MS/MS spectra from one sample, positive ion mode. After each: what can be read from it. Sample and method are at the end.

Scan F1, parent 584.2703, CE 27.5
> 20 %: 167.070 [C9H11O3+]
5–20 %: 211.096 [C11H15O4+]
≤ 5 %: 123.044 / 193.086
ID: Ion C28H42NO12+, likely [M+NH4]+ of C28H38O12; structure open. Estimated probability 0.95.

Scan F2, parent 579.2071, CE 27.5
> 20 %: 167.070 [C9H11O3+] / 173.060 [C11H9O2+] / 181.049 [C9H9O4+] / 579.207 [C28H35O13+ precursor]
5–20 %: 117.070 [C9H9+] / 123.044 [C7H7O2+] / 145.065 [C10H9O+] / 233.080 [C13H13O4+] / 387.144 [C21H23O7+] / 417.154 [C22H25O8+]
ID: Ion formula C28H35O13+; adduct and structure open. Class: Lignan glycosides. Estimated probability 1.00.

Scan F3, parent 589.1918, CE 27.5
> 20 %: 81.071 [C6H9+] / 85.029 [C4H5O2+] / 137.060 [C8H9O2+] / 175.076 [C11H11O2+] / 323.128 [C20H19O4+]
5–20 %: 95.086 [C7H11+] / 97.102 [C7H13+] / 127.039 [C6H7O3+] / 199.075 [C13H11O2+] / 291.102 [C19H15O3+]
ID: Ion formula C29H33O13+; adduct and structure open. Estimated probability 0.99.

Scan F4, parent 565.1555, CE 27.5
> 20 %: 287.055 [C15H11O6+]
5–20 %: 153.018 [C7H5O4+] / 271.060 [C15H11O5+] / 317.066 [C16H13O7+]
≤ 5 %: 85.029 / 565.153 [C26H29O14+ precursor]
ID: Ion C26H29O14+, likely [M+H]+ of C26H28O14; structure open. Class: Flavonoids. Estimated probability 0.98.

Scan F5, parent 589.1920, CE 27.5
> 20 %: 81.071 [C6H9+] / 85.029 [C4H5O2+] / 137.060 [C8H9O2+] / 175.076 [C11H11O2+] / 323.128 [C20H19O4+]
5–20 %: 95.086 [C7H11+] / 97.102 [C7H13+] / 143.057 / 199.075 [C13H11O2+] / 291.101 [C19H15O3+]
ID: Ion formula C29H33O13+; adduct and structure open. Estimated probability 0.99.

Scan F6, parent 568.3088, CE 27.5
> 20 %: 86.097 [C5H12N+] / 110.072 [C5H8N3+] / 156.077 [C6H10N3O2+] / 300.155 [C13H22N3O5+] / 568.309 [C25H42N7O8+ precursor]
5–20 %: 69.071 [C5H9+] / 112.040 [C5H6NO2+] / 143.118 [C7H15N2O+] / 269.161 / 272.161 [C12H22N3O4+]
ID: Ion C25H42N7O8+, likely [M+H]+ of C25H41N7O8; structure open. Estimated probability 0.96.

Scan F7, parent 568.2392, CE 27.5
> 20 %: 107.049 [C7H7O+] / 143.057 / 167.070 [C9H11O3+] / 175.076 [C11H11O2+] / 193.086 [C11H13O3+] / 287.055 [C15H11O6+] / 288.058
5–20 %: 137.059 [C8H9O2+] / 289.061 / 341.138 [C20H21O5+]
ID: Ion C27H38NO12+, likely [M+NH4]+ of C27H34O12; structure open. Estimated probability 0.99.
Structure candidates for C27H34O12 [M+NH4]+, most likely first: Eucommin A, COc1cc(C2OCC3C(c4cc(OC)c(OC5OC(CO)C(O)C(O)C5O)c(OC)c4)OCC23)ccc1O 0.16; Scorzonoside, COc1cc(C2Oc3c(OC)cc(C=CCO)cc3C2CO)cc(OC)c1OC1OC(CO)C(O)C(O)C1O 0.06; something else 0.78

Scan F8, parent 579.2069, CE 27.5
> 20 %: 167.070 [C9H11O3+] / 181.050 [C9H9O4+] / 579.208 [C28H35O13+ precursor]
5–20 %: 117.070 [C9H9+] / 145.065 [C10H9O+] / 173.060 [C11H9O2+] / 233.081 [C13H13O4+] / 271.060 [C15H11O5+] / 387.144 [C21H23O7+] / 417.155 [C22H25O8+]
ID: Ion formula C28H35O13+; adduct and structure open. Class: Lignan glycosides. Estimated probability 1.00.

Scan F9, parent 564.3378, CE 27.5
> 20 %: 67.055 [C5H7+] / 79.055 [C6H7+] / 81.071 [C6H9+] / 91.055 [C7H7+] / 93.071 [C7H9+] / 107.086 [C8H11+] / 135.117 [C10H15+] / 255.159 [C14H23O4+] / 269.175 [C15H25O4+] / 349.237
ID: Ion C27H50NO11+, likely [M+NH4]+ of C27H46O11; structure open. Estimated probability 0.95.

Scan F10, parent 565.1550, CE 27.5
> 20 %: 295.060 [C17H11O5+] / 307.060 [C18H11O5+] / 325.071 [C18H13O6+] / 337.070 [C19H13O6+] / 349.070 / 379.081 / 397.092 [C21H17O8+] / 409.091 / 469.113 [C24H21O10+] / 511.124 [C26H23O11+]
ID: [M+H]+ of Isoschaftoside (C26H28O14); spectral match. O=c1cc(-c2ccc(O)cc2)oc2c(C3OC(CO)C(O)C(O)C3O)c(O)c(C3OCC(O)C(O)C3O)c(O)c12 The isomer Schaftoside (O=c1cc(-c2ccc(O)cc2)oc2c(C3OCC(O)C(O)C3O)c(O)c(C3OC(CO)C(O)C(O)C3O)c(O)c12) fits about as well.

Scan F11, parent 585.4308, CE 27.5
> 20 %: 81.071 / 91.055 / 93.071 [C7H9+] / 95.086 [C7H11+] / 105.070 [C8H9+] / 107.086 [C8H11+] / 119.086 [C9H11+] / 121.101 [C9H13+] / 133.101 [C10H13+] / 145.101 [C11H13+]
ID: Level 3: C40H56O3 | [M+H]+ | Antheraxanthin or isomer | CC(C=CC=C(C)C=CC1=C(C)CC(O)CC1(C)C)=CC=CC=C(C)C=CC=C(C)C=CC12OC1(C)CC(O)CC2(C)C.

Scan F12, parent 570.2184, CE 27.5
> 20 %: 71.050 [C4H7O+] / 85.029 [C4H5O2+] / 91.055 [C7H7+] / 129.055 [C6H9O3+] / 167.071 [C9H11O3+]
5–20 %: 143.056 / 145.028 [C9H5O2+] / 147.065 [C6H11O4+] / 177.055 [C10H9O3+] / 178.058
ID: Ion C26H36NO13+, likely [M+NH4]+ of C26H32O13; structure open. Estimated probability 0.96.
Structure candidates for C26H32O13 [M+NH4]+, most likely first: benzyl 2-neohesperidosyloxy-6-hydroxybenzoate, CC1OC(OC2C(Oc3cccc(O)c3C(=O)OCc3ccccc3)OC(CO)C(O)C2O)C(O)C(O)C1O 0.07; CC1OC(OCC2OC(Oc3ccc(C(=O)OCc4ccccc4)c(O)c3)C(O)C(O)C2O)C(O)C(O)C1O (in silico) 0.04; CC1OC(OC2C(O)C(CO)OC(Oc3cccc(O)c3C(=O)OCc3ccccc3)C2O)C(O)C(O)C1O 0.03; CC1OC(OCC2OC(Oc3ccc(O)cc3C(=O)OCc3ccccc3)C(O)C(O)C2O)C(O)C(O)C1O (in silico) 0.03; something else 0.83

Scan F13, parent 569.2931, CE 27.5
> 20 %: 483.220 [C22H36NaO10+] / 569.292 [C27H46NaO11+ precursor]
5–20 %: 551.281 [C27H44NaO10+]
≤ 5 %: 145.029 / 177.055 [C10H9O3+] / 203.052 / 259.079 / 321.166 / 453.210 / 471.219
ID: Ion C27H46NaO11+, likely [M+Na]+ of C27H46O11; structure open. Estimated probability 0.96.

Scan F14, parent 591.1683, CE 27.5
> 20 %: 429.116 [C20H22NaO9+] / 591.168 [C26H32NaO14+ precursor]
5–20 %: 85.029 [C4H5O2+] / 91.055 [C7H7+] / 139.039 [C7H7O3+] / 249.052 [C14H10NaO3+] / 267.063 [C14H12NaO4+] / 321.058 [C13H14NaO8+]
≤ 5 %: 143.056 / 185.042 [C6H10NaO5+]
ID: Ion C26H32NaO14+, likely [M+Na]+ of C26H32O14; structure open. Estimated probability 0.99.
Structure candidates for C26H32O14 [M+Na]+, most likely first: O=C(OCc1ccccc1)c1c(OC2OC(CO)C(O)C(O)C2O)cccc1OC1OC(CO)C(O)C(O)C1O 0.26; O=C(OCc1ccccc1)c1cccc(OC2OC(CO)C(O)C(O)C2O)c1OC1OC(CO)C(O)C(O)C1O 0.05; something else 0.69

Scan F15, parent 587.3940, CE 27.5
> 20 %: 67.055 [C5H7+] / 79.055 [C6H7+] / 81.071 [C6H9+] / 93.070 [C7H9+] / 95.050 [C6H7O+] / 95.086 [C7H11+] / 123.044 [C7H7O2+] / 235.133 [C14H19O3+] / 335.258 [C21H35O3+] / 569.384 [C35H53O6+]
ID: Ion formula C35H55O7+; adduct and structure open. Estimated probability 0.97.

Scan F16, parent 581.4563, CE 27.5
> 20 %: 67.055 [C5H7+] / 81.071 [C6H9+] / 91.055 [C7H7+] / 93.070 [C7H9+] / 95.086 [C7H11+] / 105.070 [C8H9+] / 119.086 [C9H11+] / 131.086 [C10H11+] / 145.101 [C11H13+] / 581.459 [C38H61O4+ precursor]
ID: Ion formula C38H61O4+; adduct and structure open. Estimated probability 0.93.

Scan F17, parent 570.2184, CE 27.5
> 20 %: 71.050 [C4H7O+] / 85.029 [C4H5O2+] / 91.055 [C7H7+] / 129.055 [C6H9O3+]
5–20 %: 57.034 [C3H5O+] / 127.039 [C6H7O3+] / 145.028 [C9H5O2+] / 147.065 [C6H11O4+] / 177.055 [C10H9O3+] / 178.058
ID: Ion C26H36NO13+, likely [M+NH4]+ of C26H32O13; structure open. Estimated probability 0.98.
Structure candidates for C26H32O13 [M+NH4]+, most likely first: benzyl 2-neohesperidosyloxy-6-hydroxybenzoate, CC1OC(OC2C(Oc3cccc(O)c3C(=O)OCc3ccccc3)OC(CO)C(O)C2O)C(O)C(O)C1O 0.07; CC1OC(OCC2OC(Oc3ccc(C(=O)OCc4ccccc4)c(O)c3)C(O)C(O)C2O)C(O)C(O)C1O (in silico) 0.04; CC1OC(OC2C(O)C(CO)OC(Oc3cccc(O)c3C(=O)OCc3ccccc3)C2O)C(O)C(O)C1O 0.03; CC1OC(OCC2OC(Oc3ccc(O)cc3C(=O)OCc3ccccc3)C(O)C(O)C2O)C(O)C(O)C1O (in silico) 0.03; something else 0.83

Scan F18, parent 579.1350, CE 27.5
> 20 %: 271.060 [C15H11O5+] / 331.081 [C17H15O7+]
5–20 %: 167.034 [C8H7O4+] / 287.055 [C15H11O6+] / 316.058
≤ 5 %: 85.029 [C4H5O2+] / 153.018 [C7H5O4+] / 167.070 [C9H11O3+] / 242.057 / 313.071
ID: Ion C26H27O15+, likely [M+H]+ of C26H26O15; structure open. Class: Flavonoids. Estimated probability 0.91.
Structure candidates for C26H26O15 [M+H]+, most likely first: COc1cc(O)c2c(=O)c(OC3OC(COC(=O)CC(=O)O)C(O)C(O)C3O)c(-c3ccc(O)c(OC)c3)oc2c1 (in silico) 0.12; something else 0.88

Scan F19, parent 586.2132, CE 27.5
> 20 %: 91.055 [C7H7+]
5–20 %: 85.029 [C4H5O2+]
≤ 5 %: 65.039 / 97.029 / 127.039 / 137.024 / 145.050 / 245.082 / 432.080
ID: Ion C26H36NO14+, likely [M+NH4]+ of C26H32O14; structure open. Estimated probability 0.99.

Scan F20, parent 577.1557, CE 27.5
> 20 %: 271.060 [C15H11O5+]
≤ 5 %: 153.018 / 433.113
ID: Ion formula C27H29O14+; adduct and structure open. Class: Flavonoids. Estimated probability 1.00.

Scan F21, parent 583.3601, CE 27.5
> 20 %: 249.110 [C12H18NaO4+] / 583.360 [C33H52NaO7+ precursor]
5–20 %: 67.055 [C5H7+] / 81.071 [C6H9+] / 95.086 [C7H11+]
≤ 5 %: 79.055 [C6H7+] / 91.055 [C7H7+] / 93.070 [C7H9+] / 119.086 [C9H11+] / 305.135 [C15H22NaO5+]
ID: Ion C33H52NaO7+, likely [M+Na]+ of C33H52O7; structure open. Estimated probability 0.90.

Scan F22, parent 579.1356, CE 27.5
> 20 %: 271.060 [C15H11O5+] / 331.081 [C17H15O7+]
5–20 %: 85.029 [C4H5O2+] / 167.070 [C9H11O3+] / 316.058 [C16H12O7+•]
≤ 5 %: 69.034 / 127.039 / 153.018 / 270.052 / 433.114
ID: Ion C26H27O15+, likely [M+H]+ of C26H26O15; structure open. Class: Flavonoids. Estimated probability 0.93.
Structure candidates for C26H26O15 [M+H]+, most likely first: COc1cc(O)c2c(=O)c(OC3OC(COC(=O)CC(=O)O)C(O)C(O)C3O)c(-c3ccc(O)c(OC)c3)oc2c1 (in silico) 0.12; something else 0.88

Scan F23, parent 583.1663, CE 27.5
> 20 %: 121.029 [C7H5O2+] / 163.039 [C9H7O3+]
5–20 %: 261.039 [C13H9O6+] / 295.059 / 379.081 / 393.082 [C18H17O10+] / 409.090 / 411.093 [C18H19O11+] / 427.102 / 481.113 [C25H21O10+]
ID: Ion C26H31O15+, likely [M+H]+ of C26H30O15; structure open. Estimated probability 0.93.
Structure candidates for C26H30O15 [M+H]+, most likely first: O=C(CC(=O)c1c(O)c(C2OCC(O)C(O)C2O)c(O)c(C2OC(CO)C(O)C(O)C2O)c1O)c1ccc(O)cc1 0.12; something else 0.88

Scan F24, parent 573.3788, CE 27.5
> 20 %: 67.055 [C5H7+] / 79.055 [C6H7+] / 81.071 [C6H9+] / 91.055 [C7H7+] / 93.070 [C7H9+] / 95.086 [C7H11+] / 105.070 [C8H9+] / 107.086 [C8H11+] / 119.086 [C9H11+] / 275.201 [C18H27O2+]
ID: Ion formula C34H53O7+; adduct and structure open. Estimated probability 0.95.

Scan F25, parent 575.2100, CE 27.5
> 20 %: 575.210 [C27H36NaO12+ precursor]
5–20 %: 81.071 [C6H9+] / 95.086 [C7H11+] / 107.086 [C8H11+] / 109.101 [C8H13+] / 203.053 [C6H12NaO6+] / 216.076 [C11H13NaO3+•]
≤ 5 %: 67.055 [C5H7+] / 93.070 [C7H9+] / 121.101 [C9H13+]
ID: Ion formula C27H36NaO12+; adduct and structure open. Estimated probability 0.90.

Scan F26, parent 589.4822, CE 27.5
> 20 %: 57.071 [C4H9+] / 67.055 [C5H7+] / 81.071 [C6H9+] / 91.055 [C7H7+] / 105.070 [C8H9+] / 133.101 [C10H13+] / 147.117 [C11H15+] / 259.206 [C18H27O+] / 313.274 [C19H37O3+] / 333.242 [C21H33O3+]
ID: Ion C37H65O5+, likely [M+H]+ of C37H64O5; structure open. Class: Glycerolipids. Estimated probability 0.91.

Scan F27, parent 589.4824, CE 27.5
> 20 %: 57.071 [C4H9+] / 67.055 [C5H7+] / 81.070 [C6H9+] / 91.055 [C7H7+] / 105.070 [C8H9+] / 119.086 [C9H11+] / 147.117 [C11H15+] / 259.206 [C18H27O+] / 313.273 [C19H37O3+] / 333.242 [C21H33O3+]
ID: Ion C37H65O5+, likely [M+H]+ of C37H64O5; structure open. Class: Glycerolipids. Estimated probability 0.91.

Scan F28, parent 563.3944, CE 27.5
> 20 %: 67.055 [C5H7+] / 79.055 [C6H7+] / 81.071 [C6H9+] / 91.055 [C7H7+] / 93.070 [C7H9+] / 95.086 [C7H11+] / 105.070 [C8H9+] / 121.101 [C9H13+] / 147.117 [C11H15+] / 335.258 [C21H35O3+]
ID: Ion formula C33H55O7+; adduct and structure open. Estimated probability 0.98.

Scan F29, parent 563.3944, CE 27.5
> 20 %: 67.055 [C5H7+] / 79.055 [C6H7+] / 81.071 [C6H9+] / 91.055 [C7H7+] / 93.070 [C7H9+] / 95.086 [C7H11+] / 105.070 [C8H9+] / 119.086 [C9H11+] / 545.383 [C33H53O6+] / 563.392 [C33H55O7+ precursor]
ID: Ion formula C33H55O7+; adduct and structure open. Estimated probability 0.96.

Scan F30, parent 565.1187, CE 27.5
> 20 %: 317.066 [C16H13O7+]
5–20 %: 81.034 [C5H5O+] / 85.029 [C4H5O2+] / 127.039 [C6H7O3+] / 153.018 [C7H5O4+] / 287.055 [C15H11O6+] / 302.042 [C15H10O7+•]
≤ 5 %: 69.034 [C4H5O+] / 87.008 / 109.029 [C6H5O2+]
ID: Isorhamnetin 3-(6''-malonylglucoside), COc1cc(-c2oc3cc(O)cc(O)c3c(=O)c2OC2OC(COC(=O)CC(=O)O)C(O)C(O)C2O)ccc1O or a close isomer (C25H24O15, [M+H]+). Class: Flavonoids. Estimated probability 0.91.
Structure candidates for C25H24O15 [M+H]+, most likely first: Isorhamnetin 3-(6''-malonylglucoside), COc1cc(-c2oc3cc(O)cc(O)c3c(=O)c2OC2OC(COC(=O)CC(=O)O)C(O)C(O)C2O)ccc1O 0.48; something else 0.52

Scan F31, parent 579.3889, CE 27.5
> 20 %: 55.055 [C4H7+] / 67.055 [C5H7+] / 79.055 [C6H7+] / 81.071 [C6H9+] / 91.055 [C7H7+] / 93.070 [C7H9+] / 95.086 [C7H11+] / 107.086 [C8H11+] / 121.102 [C9H13+] / 271.060 [C15H11O5+]
ID: Ion formula C33H55O8+; adduct and structure open. Estimated probability 0.97.

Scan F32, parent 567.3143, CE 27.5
> 20 %: 567.314 [C28H48NaO10+ precursor]
5–20 %: 67.055 [C5H7+] / 81.034 [C5H5O+] / 283.152 [C13H24NaO5+] / 339.178 [C16H28NaO6+]
≤ 5 %: 79.055 [C6H7+] / 81.071 [C6H9+] / 91.055 [C7H7+] / 93.071 [C7H9+] / 109.102 [C8H13+]
ID: Ion C28H48NaO10+, likely [M+Na]+ of C28H48O10; structure open. Estimated probability 0.93.

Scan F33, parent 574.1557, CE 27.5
> 20 %: 119.049 [C8H7O+] / 147.044 [C9H7O2+] / 175.039 [C10H7O3+] / 178.050 [C9H8NO3+] / 206.045 [C10H8NO4+] / 207.065 [C11H11O4+]
5–20 %: 91.055 [C7H7+] / 132.045 [C8H6NO+] / 351.107 [C17H19O8+]
≤ 5 %: 369.118 [C17H21O9+]
ID: Tentative composition C27H28NO13+. Estimated probability 0.51.

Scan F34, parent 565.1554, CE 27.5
> 20 %: 271.060 [C15H11O5+]
5–20 %: 433.113 [C21H21O10+]
≤ 5 %: 153.018
ID: Ion C26H29O14+, likely [M+H]+ of C26H28O14; structure open. Class: Flavonoids. Estimated probability 0.74.
Structure candidates for C26H28O14 [M+H]+, most likely first: Apiin, O=c1cc(-c2ccc(O)cc2)oc2cc(OC3OC(CO)C(O)C(O)C3OC3OCC(O)(CO)C3O)cc(O)c12 0.38; O=c1cc(-c2ccc(O)cc2)oc2cc(OC3OC(CO)C(OC4OCC(O)(CO)C4O)C(O)C3O)cc(O)c12 0.05; something else 0.57

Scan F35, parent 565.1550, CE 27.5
> 20 %: 295.060 [C17H11O5+] / 307.060 [C18H11O5+] / 321.076 [C19H13O5+] / 325.071 [C18H13O6+] / 337.071 [C19H13O6+] / 349.071 / 379.081 / 391.081 / 409.092 / 427.104 [C22H19O9+]
ID: [M+H]+ of Isoschaftoside (C26H28O14); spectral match. O=c1cc(-c2ccc(O)cc2)oc2c(C3OC(CO)C(O)C(O)C3O)c(O)c(C3OCC(O)C(O)C3O)c(O)c12. Compound class: Flavonoids.

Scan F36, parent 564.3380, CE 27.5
> 20 %: 67.055 [C5H7+] / 79.055 [C6H7+] / 81.071 [C6H9+] / 91.055 [C7H7+] / 93.071 [C7H9+] / 107.086 [C8H11+] / 255.159 [C14H23O4+] / 269.175 [C15H25O4+] / 275.200 [C18H27O2+] / 349.237
ID: Ion C27H50NO11+, likely [M+NH4]+ of C27H46O11; structure open. Estimated probability 0.95.

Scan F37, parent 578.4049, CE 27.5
> 20 %: 67.055 [C5H7+] / 81.071 [C6H9+] / 93.070 [C7H9+] / 95.086 [C7H11+] / 135.117 [C10H15+] / 163.112 [C11H15O+] / 227.128 [C12H19O4+] / 283.154 [C15H23O5+] / 335.258 [C21H35O3+] / 543.367 [C33H51O6+]
ID: Ion C33H56NO7+, likely [M+NH4]+ of C33H52O7; structure open. Estimated probability 0.98.

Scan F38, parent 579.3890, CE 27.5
> 20 %: 67.055 [C5H7+] / 79.055 [C6H7+] / 81.071 [C6H9+] / 91.055 [C7H7+] / 93.070 [C7H9+] / 95.086 [C7H11+] / 107.086 [C8H11+] / 109.102 [C8H13+] / 121.101 [C9H13+] / 283.154 [C15H23O5+]
ID: Ion formula C33H55O8+; adduct and structure open. Estimated probability 0.97.

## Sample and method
Organism listed for the study: Wisteria sinensis
Acquired on: Q Exactive
Data set: Reference metabolome of Wisteria sinensis, several tissues, redundant spectra removed
